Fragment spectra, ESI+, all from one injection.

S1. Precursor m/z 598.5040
81.070 216 <C6H9+>
93.070 203 <C7H9+>
119.085 181 <C9H11+>
123.081 178 <C8H11O+>
133.101 271 <C10H13+>
151.112 1000 <C10H15O+>
179.107 233 <C11H15O2+>
243.175 215 <C17H23O+>
261.186 246 <C17H25O2+>
279.196 199 <C17H27O3+>
What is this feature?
C35H68NO6+; most likely C35H64O6 as [M+NH4]+. No structure assigned. Estimated probability 0.80. Observed at 9.2 min.

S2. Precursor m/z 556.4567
81.070 183 <C6H9+>
101.060 95 <C5H9O2+>
109.101 103 <C8H13+>
121.101 100 <C9H13+>
149.096 225 <C10H13O+>
163.112 142 <C11H15O+>
167.107 237 <C10H15O2+>
191.107 176 <C12H15O2+>
209.117 791 <C12H17O3+>
521.420 1000 <C32H57O5+ (H2O + NH3 lost)>
What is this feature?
C32H62NO6+; most likely C32H58O6 as [M+NH4]+. No structure assigned. Estimated probability 0.80. Observed at 8.8 min.

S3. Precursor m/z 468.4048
81.070 1000 <C6H9+>
93.070 182 <C7H9+>
95.086 131 <C7H11+>
107.086 130 <C8H11+>
121.065 184 <C8H9O+>
135.117 360 <C10H15+>
149.132 255 <C11H17+>
159.117 304 <C12H15+>
177.127 824 <C12H17O+>
195.138 314 <C12H19O2+>
Best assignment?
Ion formula C28H54NO4+; adduct and structure open. Estimated probability 0.93. Observed at 8.6 min.

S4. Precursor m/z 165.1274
81.070 324 <C6H9+ (C5H8O lost)>
85.065 1000 <C5H9O+ (C6H8 lost)>
93.070 170 <C7H9+ (C4H8O lost)>
95.085 184 <C7H11+ (C4H6O lost)>
97.065 600 <C6H9O+ (C5H8 lost)>
105.070 188 <C8H9+ (C3H8O lost)>
119.086 138 <C9H11+ (C2H6O lost)>
121.101 348 <C9H13+ (C2H4O lost)>
123.080 137 <C8H11O+ (C3H6 lost)>
165.127 866 <C11H17O+ (precursor)>
Best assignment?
Ion formula C11H17O+; adduct and structure open. Estimated probability 1.00. Observed at 7.9 min.

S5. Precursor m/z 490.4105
81.070 172 <C6H9+>
83.086 153 <C6H11+>
85.101 148 <C6H13+>
95.085 197 <C7H11+>
97.101 280 <C7H13+>
109.101 125 <C8H13+>
125.096 247 <C8H13O+>
217.142 255 <C11H21O4+>
313.273 673 <C19H37O3+>
455.372 1000 <C27H51O5+ (H2O + NH3 lost)>
Which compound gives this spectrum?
Ion formula C27H56NO6+; adduct and structure open. Class: Glycerolipids. Estimated probability 0.98. Observed at 7.8 min.

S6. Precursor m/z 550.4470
81.070 750 <C6H9+>
93.070 955 <C7H9+>
97.065 778 <C6H9O+>
99.044 531 <C5H7O2+>
105.070 456 <C8H9+>
107.086 1000 <C8H11+>
121.101 573 <C9H13+>
145.101 516 <C11H13+>
149.096 453 <C10H13O+>
159.116 905 <C12H15+>
Annotation?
Ion formula C33H60NO5+; adduct and structure open. Estimated probability 0.99. Observed at 8.6 min.

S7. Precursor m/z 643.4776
83.086 319 <C6H11+>
97.101 823 <C7H13+>
125.096 1000 <C8H13O+>
189.112 921 <C9H17O4+>
227.128 649 <C12H19O4+>
369.228 539 <C20H33O6+>
387.238 464 <C20H35O7+>
455.373 281 <C27H51O5+>
483.367 401 <C28H51O6+>
625.469 585 <C36H65O8+ (H2O lost)>
What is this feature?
C36H67O9+; most likely C36H66O9 as [M+H]+. No structure assigned. Estimated probability 0.99. Observed at 8.2 min.

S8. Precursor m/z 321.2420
81.070 154 <C6H9+>
91.054 126 <C7H7+>
93.070 198 <C7H9+>
95.049 121 <C6H7O+>
95.086 188 <C7H11+>
99.044 146
107.086 184 <C8H11+>
109.101 133 <C8H13+>
133.101 186 <C10H13+>
321.243 1000 <C20H33O3+ (precursor)>
What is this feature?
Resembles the [M+H]+ spectrum of FA 18:4 (m/z 277.2162); the precursor differs by +C2H4O. That gives C20H32O3 ([M+H]+). The formula is firmer than the structure. Observed at 4.2 min.

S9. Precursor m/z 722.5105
85.101 123 <C6H13+>
86.097 123 <C5H12N+>
87.044 87 <C4H7O2+>
89.060 482
121.065 110 <C8H9O+>
133.086 222
147.081 71 <C10H11O+>
184.073 1000 <C5H15NO4P+>
247.205 93 <C17H27O+>
291.231 162 <C19H31O2+>
Best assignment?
Formula only (level 4): ion C41H73NO7P+; adduct uncertain. Observed at 6.3 min.

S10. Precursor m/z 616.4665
83.086 33
85.101 246 <C6H13+>
87.044 73 <C4H7O2+>
89.060 1000 <C4H9O2+>
117.091 62 <C6H13O2+>
133.086 449 <C6H13O3+>
177.112 127 <C8H17O4+>
229.215 38
273.244 35
599.434 70 <C30H63O11+ (NH3 lost)>
Best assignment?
C30H66NO11+; most likely C30H62O11 as [M+NH4]+. No structure assigned. Estimated probability 0.97. Observed at 5.8 min.
Possible structures for C30H62O11 [M+NH4]+ (probability): CCCCCCCCCCOCCOCCOCCOCCOCCOCCOCCOCCOCCOCCO, p=0.46; other, p=0.54

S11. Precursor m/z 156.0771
83.060 39 <C4H7N2+ (C2H3NO2 lost)>
84.045 38
93.045 37 <C5H5N2+ (CH5NO2 lost)>
95.060 55 <C5H7N2+ (CH3NO2 lost)>
110.071 1000 <C5H8N3+ (CH2O2 lost)>
112.051 91
132.958 67
133.016 36
138.055 58
156.077 202 <C6H10N3O2+ (precursor)>
Which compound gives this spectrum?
Tentative: histidine (C6H9N3O2, [M+H]+), C(=O)(O)C(N)Cc1cnc[nH]1, or a close isomer. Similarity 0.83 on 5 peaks. Observed at 0.4 min.

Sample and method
Study organism: Homo sapiens
Acquired on: Q Exactive
Sample: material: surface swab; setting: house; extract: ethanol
Data set: Homechem LCMS data
